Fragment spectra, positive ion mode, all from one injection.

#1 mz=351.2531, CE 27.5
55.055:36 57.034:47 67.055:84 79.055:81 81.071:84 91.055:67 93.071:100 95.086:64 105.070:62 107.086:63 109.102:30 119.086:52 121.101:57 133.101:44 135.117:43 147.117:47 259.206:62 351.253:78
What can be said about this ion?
Likely formula C21H34O4 ([M+H]+, ion C21H35O4+).
Peaks: 351.253 precursor; 259.206 C18H27O+; 147.117 C11H15+; 135.117 C10H15+; 133.101 C10H13+; 121.101 C9H13+; 119.086 C9H11+; 109.102 C8H13+; 107.086 C8H11+; 105.070 C8H9+; 95.086 C7H11+; 93.071 C7H9+; 91.055 C7H7+; 81.071 C6H9+; 79.055 C6H7+; 67.055 C5H7+; 57.034 C3H5O+; 55.055 C4H7+
Ranked candidates for C21H34O4 [M+H]+: Tetrahydrocorticosterone, CC12CC(O)C3C(CCC4CC(O)CCC43C)C1CCC2C(=O)CO: 24%; something else: 76%

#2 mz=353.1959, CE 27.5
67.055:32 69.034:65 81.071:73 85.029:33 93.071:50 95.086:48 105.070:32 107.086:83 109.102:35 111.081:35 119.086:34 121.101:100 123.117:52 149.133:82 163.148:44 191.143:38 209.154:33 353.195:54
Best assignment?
The ion is C19H29O6+.
Peaks: 353.195 precursor; 209.154 C13H21O2+; 191.143 C13H19O+; 163.148 C12H19+; 149.133 C11H17+; 123.117 C9H15+; 121.101 C9H13+; 119.086 C9H11+; 111.081 C7H11O+; 109.102 C8H13+; 107.086 C8H11+; 105.070 C8H9+; 95.086 C7H11+; 93.071 C7H9+; 85.029 C4H5O2+; 81.071 C6H9+; 69.034 C4H5O+; 67.055 C5H7+

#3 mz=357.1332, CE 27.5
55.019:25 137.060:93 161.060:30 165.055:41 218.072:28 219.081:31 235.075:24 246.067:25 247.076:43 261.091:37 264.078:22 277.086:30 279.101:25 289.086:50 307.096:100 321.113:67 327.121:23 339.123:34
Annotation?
The ion is C20H21O6+.
Peaks: 339.123 C20H19O5+; 321.113 C20H17O4+; 307.096 C19H15O4+; 289.086 C19H13O3+; 277.086 C18H13O3+; 264.078 C17H12O3+•; 261.091 C18H13O2+; 247.076 C17H11O2+; 246.067 C17H10O2+•; 235.075 C16H11O2+; 219.081 C16H11O+; 218.072 C16H10O+•; 165.055 C9H9O3+; 161.060 C10H9O2+; 137.060 C8H9O2+; 55.019 C3H3O+

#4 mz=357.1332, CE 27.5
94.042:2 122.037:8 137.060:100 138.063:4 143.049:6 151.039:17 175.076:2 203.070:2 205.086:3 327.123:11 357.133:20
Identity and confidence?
The ion is C20H21O6+.
Peaks: 357.133 precursor; 327.123 C19H19O5+; 151.039 C8H7O3+; 143.049 C10H7O+; 137.060 C8H9O2+
Ranked candidates: Pluviatilol, COc1cc(C2OCC3C(c4ccc5c(c4)OCO5)OCC23)ccc1O as [M+H]+: 30%; 6-hydroxypinoresinol, COc1cc(C2OCC3C2COC3(O)c2ccc(O)c(OC)c2)ccc1O as [M+H-H2O]+: 22%; 4alpha-hydroxypinoresinol, COc1cc(C2OC(O)C3C(c4ccc(O)c(OC)c4)OCC23)ccc1O as [M+H-H2O]+: 8%; COc1cc(C2OCC3(OC3c3ccc(O)c(OC)c3)C2CO)ccc1O as [M+H-H2O]+: 5%; something else: 35%

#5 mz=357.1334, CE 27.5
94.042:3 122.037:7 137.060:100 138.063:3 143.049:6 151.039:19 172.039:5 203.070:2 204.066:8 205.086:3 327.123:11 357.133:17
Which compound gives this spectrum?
The ion is C20H21O6+.
Peaks: 357.133 precursor; 327.123 C19H19O5+; 151.039 C8H7O3+; 143.049 C10H7O+; 137.060 C8H9O2+
Ranked candidates: Pluviatilol, COc1cc(C2OCC3C(c4ccc5c(c4)OCO5)OCC23)ccc1O as [M+H]+: 30%; 6-hydroxypinoresinol, COc1cc(C2OCC3C2COC3(O)c2ccc(O)c(OC)c2)ccc1O as [M+H-H2O]+: 22%; 4alpha-hydroxypinoresinol, COc1cc(C2OC(O)C3C(c4ccc(O)c(OC)c4)OCC23)ccc1O as [M+H-H2O]+: 8%; COc1cc(C2OCC3(OC3c3ccc(O)c(OC)c3)C2CO)ccc1O as [M+H-H2O]+: 5%; something else: 35%

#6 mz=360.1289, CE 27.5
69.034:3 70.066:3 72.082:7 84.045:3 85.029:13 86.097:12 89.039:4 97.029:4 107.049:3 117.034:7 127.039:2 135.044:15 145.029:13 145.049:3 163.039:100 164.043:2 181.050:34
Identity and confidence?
The ion is C15H22NO9+. Class: Organooxygen compounds.
Peaks: 181.050 C9H9O4+; 163.039 C9H7O3+; 145.029 C9H5O2+; 135.044 C8H7O2+; 117.034 C8H5O+; 89.039 C7H5+; 85.029 C4H5O2+

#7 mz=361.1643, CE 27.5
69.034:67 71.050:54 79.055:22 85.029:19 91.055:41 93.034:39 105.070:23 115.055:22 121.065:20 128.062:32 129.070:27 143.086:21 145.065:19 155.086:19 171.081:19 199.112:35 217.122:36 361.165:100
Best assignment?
The ion is C20H25O6+.
Peaks: 361.165 precursor; 217.122 C14H17O2+; 199.112 C14H15O+; 171.081 C12H11O+; 155.086 C12H11+; 145.065 C10H9O+; 143.086 C11H11+; 129.070 C10H9+; 128.062 C10H8+•; 121.065 C8H9O+; 115.055 C9H7+; 105.070 C8H9+; 93.034 C6H5O+; 91.055 C7H7+; 85.029 C4H5O2+; 79.055 C6H7+; 71.050 C4H7O+; 69.034 C4H5O+

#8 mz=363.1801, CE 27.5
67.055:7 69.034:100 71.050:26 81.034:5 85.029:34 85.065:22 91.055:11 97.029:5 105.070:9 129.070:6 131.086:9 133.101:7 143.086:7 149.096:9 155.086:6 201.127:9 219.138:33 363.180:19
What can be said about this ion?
The ion is C20H27O6+.
Peaks: 363.180 precursor; 219.138 C14H19O2+; 201.127 C14H17O+; 155.086 C12H11+; 149.096 C10H13O+; 143.086 C11H11+; 133.101 C10H13+; 131.086 C10H11+; 129.070 C10H9+; 105.070 C8H9+; 97.029 C5H5O2+; 91.055 C7H7+; 85.065 C5H9O+; 85.029 C4H5O2+; 81.034 C5H5O+; 71.050 C4H7O+; 69.034 C4H5O+; 67.055 C5H7+

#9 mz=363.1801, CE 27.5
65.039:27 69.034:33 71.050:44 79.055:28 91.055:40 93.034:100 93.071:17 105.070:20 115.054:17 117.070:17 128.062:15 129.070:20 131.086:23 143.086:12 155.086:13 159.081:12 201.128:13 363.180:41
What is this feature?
Likely formula C20H26O6 ([M+H]+, ion C20H27O6+).
Peaks: 363.180 precursor; 201.128 C14H17O+; 159.081 C11H11O+; 155.086 C12H11+; 143.086 C11H11+; 131.086 C10H11+; 129.070 C10H9+; 128.062 C10H8+•; 117.070 C9H9+; 115.054 C9H7+; 105.070 C8H9+; 93.071 C7H9+; 93.034 C6H5O+; 91.055 C7H7+; 79.055 C6H7+; 71.050 C4H7O+; 69.034 C4H5O+; 65.039 C5H5+

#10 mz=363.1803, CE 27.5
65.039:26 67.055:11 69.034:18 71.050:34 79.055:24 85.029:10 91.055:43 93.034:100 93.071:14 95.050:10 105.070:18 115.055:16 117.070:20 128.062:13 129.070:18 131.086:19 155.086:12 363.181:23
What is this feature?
Likely formula C20H26O6 ([M+H]+, ion C20H27O6+).
Peaks: 363.181 precursor; 155.086 C12H11+; 131.086 C10H11+; 129.070 C10H9+; 128.062 C10H8+•; 117.070 C9H9+; 115.055 C9H7+; 105.070 C8H9+; 95.050 C6H7O+; 93.071 C7H9+; 93.034 C6H5O+; 91.055 C7H7+; 85.029 C4H5O2+; 79.055 C6H7+; 71.050 C4H7O+; 69.034 C4H5O+; 67.055 C5H7+; 65.039 C5H5+

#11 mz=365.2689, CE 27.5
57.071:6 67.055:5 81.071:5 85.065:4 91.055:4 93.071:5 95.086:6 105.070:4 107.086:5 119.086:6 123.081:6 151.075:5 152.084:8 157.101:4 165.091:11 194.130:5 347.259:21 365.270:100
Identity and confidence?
The ion is C22H37O4+.
Peaks: 365.270 precursor; 347.259 C22H35O3+; 194.130 C12H18O2+•; 165.091 C10H13O2+; 157.101 C12H13+; 152.084 C9H12O2+•; 151.075 C9H11O2+; 123.081 C8H11O+; 119.086 C9H11+; 107.086 C8H11+; 105.070 C8H9+; 95.086 C7H11+; 93.071 C7H9+; 91.055 C7H7+; 85.065 C5H9O+; 81.071 C6H9+; 67.055 C5H7+; 57.071 C4H9+

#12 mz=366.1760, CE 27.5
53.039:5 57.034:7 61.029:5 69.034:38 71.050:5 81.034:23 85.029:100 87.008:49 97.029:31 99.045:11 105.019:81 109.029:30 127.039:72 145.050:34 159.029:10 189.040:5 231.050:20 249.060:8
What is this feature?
Likely formula C15H24O9 ([M+NH4]+, ion C15H28NO9+).
Peaks: 249.060 C9H13O8+; 189.040 C7H9O6+; 159.029 C6H7O5+; 145.050 C6H9O4+; 127.039 C6H7O3+; 109.029 C6H5O2+; 105.019 C3H5O4+; 99.045 C5H7O2+; 97.029 C5H5O2+; 87.008 C3H3O3+; 85.029 C4H5O2+; 81.034 C5H5O+; 71.050 C4H7O+; 69.034 C4H5O+; 61.029 C2H5O2+; 57.034 C3H5O+; 53.039 C4H5+
Ranked candidates for C15H24O9 [M+NH4]+: CCC=CCCOC1OC(COC(=O)CC(=O)O)C(O)C(O)C1O: 43%; something else: 57%

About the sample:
Source given for the study: Platycodon grandiflorus
Mass spectrometer: Q Exactive
Project: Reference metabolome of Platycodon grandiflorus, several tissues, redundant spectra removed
